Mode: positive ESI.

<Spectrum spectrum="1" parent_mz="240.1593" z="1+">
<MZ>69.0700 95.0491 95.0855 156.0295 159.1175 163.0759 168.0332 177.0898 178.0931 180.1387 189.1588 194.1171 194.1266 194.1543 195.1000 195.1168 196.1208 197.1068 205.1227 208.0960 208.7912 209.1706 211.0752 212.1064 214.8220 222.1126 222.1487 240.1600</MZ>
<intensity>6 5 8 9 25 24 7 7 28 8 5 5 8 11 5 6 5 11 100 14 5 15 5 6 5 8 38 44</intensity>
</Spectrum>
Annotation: Ion formula C13H22NO3+; adduct and structure open. Confidence 0.98. It comes off at 942 s.
Fragment ions: m/z 69.0700 C5H9+; m/z 95.0491 C6H7O+; m/z 95.0855 C7H11+; m/z 159.1175 C12H15+ loss of CH7NO3; m/z 163.0759 C10H11O2+ loss of C3H11NO; m/z 180.1387 C11H18NO+ loss of C2H4O2; m/z 194.1171 C11H16NO2+ loss of C2H6O; m/z 194.1543 C12H20NO+ loss of CH2O2; m/z 205.1227 C13H17O2+ loss of H2O + NH3; m/z 222.1487 C13H20NO2+ loss of H2O; m/z 240.1600 precursor

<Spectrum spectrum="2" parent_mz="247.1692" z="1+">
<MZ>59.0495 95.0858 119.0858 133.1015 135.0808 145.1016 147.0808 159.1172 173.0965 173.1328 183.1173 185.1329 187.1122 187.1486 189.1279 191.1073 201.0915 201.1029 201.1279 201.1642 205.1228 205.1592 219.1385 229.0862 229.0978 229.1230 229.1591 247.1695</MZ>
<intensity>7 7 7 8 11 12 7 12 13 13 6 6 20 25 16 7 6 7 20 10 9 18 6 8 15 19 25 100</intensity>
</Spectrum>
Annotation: Ion formula C16H23O2+; adduct and structure open. Confidence 0.99. It comes off at 942 s.
Fragment ions: m/z 59.0495 C3H7O+; m/z 95.0858 C7H11+; m/z 119.0858 C9H11+; m/z 133.1015 C10H13+; m/z 135.0808 C9H11O+; m/z 145.1016 C11H13+; m/z 147.0808 C10H11O+; m/z 159.1172 C12H15+ loss of C4H8O2; m/z 173.0965 C12H13O+ loss of C4H10O; m/z 173.1328 C13H17+ loss of C3H6O2; m/z 183.1173 C14H15+ loss of C2H8O2; m/z 185.1329 C14H17+ loss of C2H6O2; m/z 187.1122 C13H15O+ loss of C3H8O; m/z 187.1486 C14H19+ loss of C2H4O2; m/z 189.1279 C13H17O+ loss of C3H6O; m/z 191.1073 C12H15O2+ loss of C4H8; m/z 201.1279 C14H17O+ loss of C2H6O; m/z 201.1642 C15H21+ loss of CH2O2; m/z 205.1228 C13H17O2+ loss of C3H6; m/z 205.1592 C14H21O+ loss of C2H2O; m/z 219.1385 C14H19O2+ loss of C2H4; m/z 229.1591 C16H21O+ loss of H2O; m/z 247.1695 precursor

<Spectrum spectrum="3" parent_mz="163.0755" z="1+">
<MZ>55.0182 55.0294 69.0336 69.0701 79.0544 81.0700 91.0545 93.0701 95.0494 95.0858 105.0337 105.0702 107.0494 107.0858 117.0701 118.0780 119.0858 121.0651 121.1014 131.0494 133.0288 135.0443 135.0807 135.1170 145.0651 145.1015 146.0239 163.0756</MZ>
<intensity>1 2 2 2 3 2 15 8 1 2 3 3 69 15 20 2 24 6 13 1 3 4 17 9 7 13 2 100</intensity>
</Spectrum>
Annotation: Ion formula C10H11O2+; adduct and structure open. Possibly formed in the source. Confidence 1.00. Co-elutes with scan 1, which gives this ion as a fragment: possibly formed in the source. It comes off at 945 s.
Fragment ions: m/z 79.0544 C6H7+ loss of C4H4O2; m/z 91.0545 C7H7+ loss of C3H4O2; m/z 93.0701 C7H9+ loss of C3H2O2; m/z 105.0337 C7H5O+ loss of C3H6O; m/z 105.0702 C8H9+ loss of C2H2O2; m/z 107.0494 C7H7O+ loss of C3H4O; m/z 107.0858 C8H11+ loss of C2O2; m/z 117.0701 C9H9+ loss of CH2O2; m/z 119.0858 C9H11+ loss of CO2; m/z 121.0651 C8H9O+ loss of C2H2O; m/z 133.0288 C8H5O2+ loss of C2H6; m/z 135.0443 C8H7O2+ loss of C2H4; m/z 135.0807 C9H11O+ loss of CO; m/z 145.0651 C10H9O+ loss of H2O; m/z 163.0756 precursor

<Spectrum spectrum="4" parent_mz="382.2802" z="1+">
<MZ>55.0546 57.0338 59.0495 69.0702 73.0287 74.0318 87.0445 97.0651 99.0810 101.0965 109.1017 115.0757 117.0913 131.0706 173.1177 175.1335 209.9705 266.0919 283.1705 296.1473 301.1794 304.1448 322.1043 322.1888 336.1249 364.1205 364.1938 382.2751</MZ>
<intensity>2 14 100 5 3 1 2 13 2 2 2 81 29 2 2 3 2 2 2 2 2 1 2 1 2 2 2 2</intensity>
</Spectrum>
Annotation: Ion C18H40NO7+, likely [M+NH4]+ of C18H36O7; structure open. Likely class: Organooxygen compounds. Confidence 0.98. It comes off at 945 s.
Fragment ions: m/z 57.0338 C3H5O+; m/z 59.0495 C3H7O+; m/z 69.0702 C5H9+; m/z 97.0651 C6H9O+; m/z 115.0757 C6H11O2+; m/z 117.0913 C6H13O2+

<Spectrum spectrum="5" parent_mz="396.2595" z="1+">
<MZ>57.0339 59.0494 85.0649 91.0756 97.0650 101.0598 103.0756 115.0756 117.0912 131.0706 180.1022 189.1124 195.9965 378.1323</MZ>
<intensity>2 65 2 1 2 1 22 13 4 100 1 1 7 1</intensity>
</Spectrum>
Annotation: Ion C18H38NO8+, likely [M+NH4]+ of C18H34O8; structure open. Confidence 0.93. It comes off at 948 s.
Fragment ions: m/z 59.0494 C3H7O+; m/z 103.0756 C5H11O2+; m/z 115.0756 C6H11O2+; m/z 131.0706 C6H11O3+

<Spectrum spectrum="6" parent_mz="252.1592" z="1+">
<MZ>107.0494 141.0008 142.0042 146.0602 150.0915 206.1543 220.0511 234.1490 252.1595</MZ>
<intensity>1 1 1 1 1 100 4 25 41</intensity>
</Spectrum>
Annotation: Ion C14H22NO3+, likely [M+H]+ of C14H21NO3; structure open. Confidence 0.98. It comes off at 950 s.
Possible structures for C14H21NO3 [M+H]+ (probability): 2-(4-methoxyanilino)heptanoic acid, CCCCCC(Nc1ccc(OC)cc1)C(=O)O, p=0.15; 2-(4-methoxyanilino)-3-methylhexanoic acid, CCCC(C)C(Nc1ccc(OC)cc1)C(=O)O, p=0.03; not listed, p=0.82
Fragment ions: m/z 206.1543 C13H20NO+ loss of CH2O2; m/z 234.1490 C14H20NO2+ loss of H2O; m/z 252.1595 precursor

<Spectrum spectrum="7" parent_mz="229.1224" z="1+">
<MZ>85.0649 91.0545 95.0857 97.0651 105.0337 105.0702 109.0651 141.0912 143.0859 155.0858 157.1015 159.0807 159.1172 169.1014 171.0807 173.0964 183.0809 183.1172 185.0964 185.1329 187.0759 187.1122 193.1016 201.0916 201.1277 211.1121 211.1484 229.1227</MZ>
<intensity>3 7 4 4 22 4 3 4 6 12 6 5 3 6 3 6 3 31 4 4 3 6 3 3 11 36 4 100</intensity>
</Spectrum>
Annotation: Ion formula C15H17O2+; adduct and structure open. Confidence 1.00. It comes off at 951 s.
Fragment ions: m/z 85.0649 C5H9O+; m/z 91.0545 C7H7+; m/z 95.0857 C7H11+; m/z 97.0651 C6H9O+; m/z 105.0337 C7H5O+; m/z 105.0702 C8H9+; m/z 109.0651 C7H9O+; m/z 141.0912 C8H13O2+ loss of C7H4; m/z 143.0859 C11H11+ loss of C4H6O2; m/z 155.0858 C12H11+ loss of C3H6O2; m/z 157.1015 C12H13+ loss of C3H4O2; m/z 159.0807 C11H11O+ loss of C4H6O; m/z 159.1172 C12H15+ loss of C3H2O2; m/z 169.1014 C13H13+ loss of C2H4O2; m/z 171.0807 C12H11O+ loss of C3H6O; m/z 173.0964 C12H13O+ loss of C3H4O; m/z 183.0809 C13H11O+ loss of C2H6O; m/z 183.1172 C14H15+ loss of CH2O2; m/z 185.0964 C13H13O+ loss of C2H4O; m/z 185.1329 C14H17+ loss of CO2; m/z 187.0759 C12H11O2+ loss of C3H6; m/z 187.1122 C13H15O+ loss of C2H2O; m/z 193.1016 C15H13+ loss of 2 H2O; m/z 201.0916 C13H13O2+ loss of C2H4; m/z 201.1277 C14H17O+ loss of CO; m/z 211.1121 C15H15O+ loss of H2O; m/z 229.1227 precursor

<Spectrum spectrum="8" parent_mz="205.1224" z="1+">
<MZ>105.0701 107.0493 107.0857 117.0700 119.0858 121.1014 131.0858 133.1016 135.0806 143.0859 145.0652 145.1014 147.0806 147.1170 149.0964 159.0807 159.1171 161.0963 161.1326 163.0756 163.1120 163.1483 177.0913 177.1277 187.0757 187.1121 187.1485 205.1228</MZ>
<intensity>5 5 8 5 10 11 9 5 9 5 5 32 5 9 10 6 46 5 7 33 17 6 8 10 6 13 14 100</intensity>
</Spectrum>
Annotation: Ion formula C13H17O2+; adduct and structure open. Confidence 1.00. It comes off at 952 s.
Fragment ions: m/z 105.0701 C8H9+; m/z 107.0493 C7H7O+ loss of C6H10O; m/z 107.0857 C8H11+ loss of C5H6O2; m/z 117.0700 C9H9+ loss of C4H8O2; m/z 119.0858 C9H11+ loss of C4H6O2; m/z 121.1014 C9H13+ loss of C4H4O2; m/z 131.0858 C10H11+ loss of C3H6O2; m/z 133.1016 C10H13+ loss of C3H4O2; m/z 135.0806 C9H11O+ loss of C4H6O; m/z 143.0859 C11H11+ loss of C2H6O2; m/z 145.0652 C10H9O+ loss of C3H8O; m/z 145.1014 C11H13+ loss of C2H4O2; m/z 147.0806 C10H11O+ loss of C3H6O; m/z 147.1170 C11H15+ loss of C2H2O2; m/z 149.0964 C10H13O+ loss of C3H4O; m/z 159.0807 C11H11O+ loss of C2H6O; m/z 159.1171 C12H15+ loss of CH2O2; m/z 161.0963 C11H13O+ loss of C2H4O; m/z 161.1326 C12H17+ loss of CO2; m/z 163.0756 C10H11O2+ loss of C3H6; m/z 163.1120 C11H15O+ loss of C2H2O; m/z 177.0913 C11H13O2+ loss of C2H4; m/z 177.1277 C12H17O+ loss of CO; m/z 187.1121 C13H15O+ loss of H2O; m/z 205.1228 precursor

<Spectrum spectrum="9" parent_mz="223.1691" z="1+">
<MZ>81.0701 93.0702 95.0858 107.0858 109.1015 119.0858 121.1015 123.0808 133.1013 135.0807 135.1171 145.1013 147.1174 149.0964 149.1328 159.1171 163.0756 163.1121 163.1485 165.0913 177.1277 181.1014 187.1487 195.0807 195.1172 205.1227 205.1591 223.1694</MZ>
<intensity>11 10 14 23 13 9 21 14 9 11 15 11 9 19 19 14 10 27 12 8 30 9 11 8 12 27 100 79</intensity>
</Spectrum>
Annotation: Ion C14H23O2+, likely [M+H]+ of C14H22O2; structure open. Confidence 0.84. It comes off at 954 s.
Fragment ions: m/z 81.0701 C6H9+; m/z 93.0702 C7H9+; m/z 95.0858 C7H11+; m/z 107.0858 C8H11+; m/z 109.1015 C8H13+; m/z 119.0858 C9H11+; m/z 121.1015 C9H13+; m/z 123.0808 C8H11O+; m/z 133.1013 C10H13+ loss of C4H10O2; m/z 135.0807 C9H11O+ loss of C5H12O; m/z 135.1171 C10H15+ loss of C4H8O2; m/z 145.1013 C11H13+ loss of C3H10O2; m/z 147.1174 C11H15+ loss of C3H8O2; m/z 149.0964 C10H13O+ loss of C4H10O; m/z 149.1328 C11H17+ loss of C3H6O2; m/z 159.1171 C12H15+ loss of C2H8O2; m/z 163.1121 C11H15O+ loss of C3H8O; m/z 163.1485 C12H19+ loss of C2H4O2; m/z 165.0913 C10H13O2+ loss of C4H10; m/z 177.1277 C12H17O+ loss of C2H6O; m/z 187.1487 C14H19+ loss of 2 H2O; m/z 205.1591 C14H21O+ loss of H2O; m/z 223.1694 precursor

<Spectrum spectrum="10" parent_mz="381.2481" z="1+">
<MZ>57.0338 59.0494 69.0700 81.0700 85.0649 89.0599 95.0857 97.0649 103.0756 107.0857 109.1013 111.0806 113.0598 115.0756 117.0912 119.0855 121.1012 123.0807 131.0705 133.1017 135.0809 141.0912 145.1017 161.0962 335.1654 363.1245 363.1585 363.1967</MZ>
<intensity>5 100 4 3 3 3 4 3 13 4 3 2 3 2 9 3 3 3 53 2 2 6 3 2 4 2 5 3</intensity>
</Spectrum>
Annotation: Ion C18H37O8+, likely [M+H]+ of C18H36O8; structure open. Likely class: Organooxygen compounds. Confidence 0.92. It comes off at 958 s.
Possible structures for C18H36O8 [M+H]+ (probability): CC(O)COC(C)COC(C)COC(C)COC(C)COC(C)C(=O)O (in silico), p=0.18; CC(O)COC(C)COC(C)COC(C)C(=O)OC(C)COC(C)CO, p=0.05; CC(O)COC(C)COC(C)COC(C)COC(C)COCCC(=O)O, p=0.03; not listed, p=0.74
Fragment ions: m/z 57.0338 C3H5O+; m/z 59.0494 C3H7O+; m/z 103.0756 C5H11O2+; m/z 117.0912 C6H13O2+; m/z 131.0705 C6H11O3+; m/z 141.0912 C8H13O2+

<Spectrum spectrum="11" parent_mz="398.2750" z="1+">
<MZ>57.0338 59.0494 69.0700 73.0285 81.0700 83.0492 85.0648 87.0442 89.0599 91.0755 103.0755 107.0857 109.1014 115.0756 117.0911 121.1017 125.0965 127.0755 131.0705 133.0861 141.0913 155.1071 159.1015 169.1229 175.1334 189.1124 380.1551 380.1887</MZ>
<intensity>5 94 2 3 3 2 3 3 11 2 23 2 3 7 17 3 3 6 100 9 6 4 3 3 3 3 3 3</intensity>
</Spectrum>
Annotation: Ion C18H40NO8+, likely [M+NH4]+ of C18H36O8; structure open. Confidence 0.95. It comes off at 959 s.
Fragment ions: m/z 57.0338 C3H5O+; m/z 59.0494 C3H7O+; m/z 89.0599 C4H9O2+; m/z 103.0755 C5H11O2+; m/z 115.0756 C6H11O2+; m/z 117.0911 C6H13O2+; m/z 127.0755 C7H11O2+; m/z 131.0705 C6H11O3+; m/z 133.0861 C6H13O3+; m/z 141.0913 C8H13O2+; m/z 155.1071 C9H15O2+

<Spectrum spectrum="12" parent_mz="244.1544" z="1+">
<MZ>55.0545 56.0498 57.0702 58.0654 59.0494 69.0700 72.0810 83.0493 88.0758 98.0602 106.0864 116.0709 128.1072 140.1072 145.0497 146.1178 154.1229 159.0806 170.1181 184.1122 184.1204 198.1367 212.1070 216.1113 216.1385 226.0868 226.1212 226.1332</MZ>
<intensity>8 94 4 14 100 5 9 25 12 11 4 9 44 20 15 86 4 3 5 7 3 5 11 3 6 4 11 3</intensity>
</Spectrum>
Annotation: Ion formula C12H22NO4+; adduct and structure open. Confidence 0.99. It comes off at 959 s.
Fragment ions: m/z 55.0545 C4H7+; m/z 56.0498 C3H6N+; m/z 58.0654 C3H8N+; m/z 59.0494 C3H7O+; m/z 69.0700 C5H9+; m/z 72.0810 C4H10N+; m/z 83.0493 C5H7O+; m/z 88.0758 C4H10NO+; m/z 98.0602 C5H8NO+; m/z 106.0864 C4H12NO2+; m/z 116.0709 C5H10NO2+; m/z 128.1072 C7H14NO+; m/z 140.1072 C8H14NO+; m/z 145.0497 C6H9O4+ loss of C6H13N; m/z 146.1178 C7H16NO2+ loss of C5H6O2; m/z 154.1229 C9H16NO+ loss of C3H6O3; m/z 170.1181 C9H16NO2+ loss of C3H6O2; m/z 226.1212 C12H18O4+•

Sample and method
Mass spectrometer: Q Exactive HF
Preparation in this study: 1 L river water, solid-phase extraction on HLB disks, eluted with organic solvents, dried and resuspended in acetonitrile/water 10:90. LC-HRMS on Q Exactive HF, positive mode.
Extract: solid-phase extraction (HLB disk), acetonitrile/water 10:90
Material: river surface water
Method: LC-HRMS Q Exactive HF, positive mode
Setting: river, Luxembourg monitoring
Title: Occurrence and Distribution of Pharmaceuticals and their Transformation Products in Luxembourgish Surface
